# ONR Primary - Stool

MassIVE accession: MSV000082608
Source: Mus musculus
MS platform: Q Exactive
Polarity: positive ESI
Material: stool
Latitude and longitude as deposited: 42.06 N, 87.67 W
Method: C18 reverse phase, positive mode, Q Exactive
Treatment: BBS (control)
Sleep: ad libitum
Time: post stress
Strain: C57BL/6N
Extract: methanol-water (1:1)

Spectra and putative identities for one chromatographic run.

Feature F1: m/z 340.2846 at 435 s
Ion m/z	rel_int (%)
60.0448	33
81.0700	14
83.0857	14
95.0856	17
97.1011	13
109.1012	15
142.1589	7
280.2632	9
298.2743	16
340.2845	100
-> The ion is C20H38NO3+. Estimated probability 1.00.
Fragment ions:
  340.2845 = C20H38NO3+ (precursor)
  298.2743 = C18H36NO2+ (loss of C2H2O)
  280.2632 = C18H34NO+ (loss of C2H4O2)
  142.1589 = C9H20N+
  109.1012 = C8H13+
  97.1011 = C7H13+
  95.0856 = C7H11+
  83.0857 = C6H11+
  81.0700 = C6H9+
  60.0448 = C2H6NO+

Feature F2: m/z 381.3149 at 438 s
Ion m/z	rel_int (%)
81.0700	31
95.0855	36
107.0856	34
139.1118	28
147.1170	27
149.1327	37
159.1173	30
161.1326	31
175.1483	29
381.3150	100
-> The ion is C27H41O+. Estimated probability 0.99.
Fragment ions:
  381.3150 = C27H41O+ (precursor)
  175.1483 = C13H19+
  161.1326 = C12H17+
  159.1173 = C12H15+
  149.1327 = C11H17+
  147.1170 = C11H15+
  139.1118 = C9H15O+
  107.0856 = C8H11+
  95.0855 = C7H11+
  81.0700 = C6H9+

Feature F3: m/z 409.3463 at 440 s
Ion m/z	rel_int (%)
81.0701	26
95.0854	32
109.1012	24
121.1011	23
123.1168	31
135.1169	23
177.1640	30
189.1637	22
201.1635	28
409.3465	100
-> The ion is C29H45O+. Estimated probability 1.00.
Fragment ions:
  409.3465 = C29H45O+ (precursor)
  201.1635 = C15H21+
  189.1637 = C14H21+
  177.1640 = C13H21+
  135.1169 = C10H15+
  123.1168 = C9H15+
  121.1011 = C9H13+
  109.1012 = C8H13+
  95.0854 = C7H11+
  81.0701 = C6H9+

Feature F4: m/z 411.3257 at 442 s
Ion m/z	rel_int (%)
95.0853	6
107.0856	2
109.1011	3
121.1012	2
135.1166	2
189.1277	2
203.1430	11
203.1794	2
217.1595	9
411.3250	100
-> The ion is C28H43O2+. Estimated probability 0.99.
Fragment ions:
  411.3250 = C28H43O2+ (precursor)
  217.1595 = C15H21O+
  203.1794 = C15H23+
  203.1430 = C14H19O+
  189.1277 = C13H17O+
  135.1166 = C10H15+
  121.1012 = C9H13+
  109.1011 = C8H13+
  107.0856 = C8H11+
  95.0853 = C7H11+

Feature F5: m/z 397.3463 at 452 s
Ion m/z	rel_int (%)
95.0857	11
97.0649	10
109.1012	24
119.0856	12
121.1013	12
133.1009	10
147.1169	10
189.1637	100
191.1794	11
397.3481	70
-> The ion is C28H45O+. Estimated probability 0.97.
Fragment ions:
  397.3481 = C28H45O+ (precursor)
  191.1794 = C14H23+
  189.1637 = C14H21+
  147.1169 = C11H15+
  133.1009 = C10H13+
  121.1013 = C9H13+
  119.0856 = C9H11+
  109.1012 = C8H13+
  97.0649 = C6H9O+
  95.0857 = C7H11+

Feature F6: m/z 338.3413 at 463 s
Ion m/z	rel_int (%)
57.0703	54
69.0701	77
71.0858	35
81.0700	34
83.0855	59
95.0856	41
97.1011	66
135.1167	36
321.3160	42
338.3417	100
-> C22H43NO, seen as [M+H]+: FA 22:1 amide. Compound class: fatty acid amide.
Fragment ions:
  338.3417 = C22H44NO+ (precursor)
  321.3160 = C22H41O+ (loss of NH3)
  135.1167 = C10H15+
  97.1011 = C7H13+
  95.0856 = C7H11+
  83.0855 = C6H11+
  81.0700 = C6H9+
  71.0858 = C5H11+
  69.0701 = C5H9+
  57.0703 = C4H9+

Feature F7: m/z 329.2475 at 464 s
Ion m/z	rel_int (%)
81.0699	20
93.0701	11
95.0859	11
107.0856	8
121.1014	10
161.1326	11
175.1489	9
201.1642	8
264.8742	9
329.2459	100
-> The ion is C22H33O2+. Estimated probability 1.00.
Fragment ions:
  329.2459 = C22H33O2+ (precursor)
  201.1642 = C15H21+
  175.1489 = C13H19+
  161.1326 = C12H17+
  121.1014 = C9H13+
  107.0856 = C8H11+
  95.0859 = C7H11+
  93.0701 = C7H9+
  81.0699 = C6H9+

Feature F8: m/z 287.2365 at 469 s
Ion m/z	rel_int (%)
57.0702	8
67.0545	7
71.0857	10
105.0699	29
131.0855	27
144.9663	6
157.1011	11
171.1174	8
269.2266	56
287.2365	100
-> The ion is C20H31O+. Class: Fatty Acyls. Estimated probability 1.00.
Fragment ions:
  287.2365 = C20H31O+ (precursor)
  269.2266 = C20H29+ (loss of H2O)
  171.1174 = C13H15+
  157.1011 = C12H13+
  131.0855 = C10H11+
  105.0699 = C8H9+
  71.0857 = C5H11+
  67.0545 = C5H7+
  57.0702 = C4H9+

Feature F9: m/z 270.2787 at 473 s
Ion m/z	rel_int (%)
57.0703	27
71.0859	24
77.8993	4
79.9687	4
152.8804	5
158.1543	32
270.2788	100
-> Ion C17H36NO+, likely [M+H]+ of C17H35NO; structure open. Estimated probability 0.97.
Fragment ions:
  270.2788 = C17H36NO+ (precursor)
  158.1543 = C9H20NO+
  71.0859 = C5H11+
  57.0703 = C4H9+
Candidates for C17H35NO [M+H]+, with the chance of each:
  N,N-bis(2-ethylhexyl)formamide, CCCCC(CC)CN(C=O)CC(CC)CCCC: 28%
  N,N-dioctylformamide, CCCCCCCCN(C=O)CCCCCCCC: 6%
  N-octylnonanamide, CCCCCCCCNC(=O)CCCCCCCC: 4%
  other: 62%

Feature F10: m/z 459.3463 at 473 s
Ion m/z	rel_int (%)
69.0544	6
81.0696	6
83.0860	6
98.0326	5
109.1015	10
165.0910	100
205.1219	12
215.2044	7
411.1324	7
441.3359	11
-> The ion is C29H47O4+. Class: Prenol lipids. Estimated probability 1.00.
Fragment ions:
  441.3359 = C29H45O3+ (loss of H2O)
  205.1219 = C13H17O2+
  165.0910 = C10H13O2+
  109.1015 = C8H13+
  83.0860 = C6H11+
  81.0696 = C6H9+

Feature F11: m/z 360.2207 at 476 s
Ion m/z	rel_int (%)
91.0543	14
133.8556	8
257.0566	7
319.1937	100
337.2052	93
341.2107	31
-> Unassigned.

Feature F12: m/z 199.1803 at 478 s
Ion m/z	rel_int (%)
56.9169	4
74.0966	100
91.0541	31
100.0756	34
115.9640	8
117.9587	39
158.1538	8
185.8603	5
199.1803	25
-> Ion C11H23N2O+, likely [M+H]+ of C11H22N2O; structure open. Class: Organic carbonic acids and derivatives. Estimated probability 0.95.
Fragment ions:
  199.1803 = C11H23N2O+ (precursor)
  158.1538 = C9H20NO+ (loss of C2H3N)
  100.0756 = C5H10NO+ (loss of C6H13N)
  91.0541 = C7H7+
  74.0966 = C4H12N+
Candidates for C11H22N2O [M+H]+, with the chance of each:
  3-cyclohexyl-1,1-diethylurea, CCN(CC)C(=O)NC1CCCCC1: 38%
  other: 62%
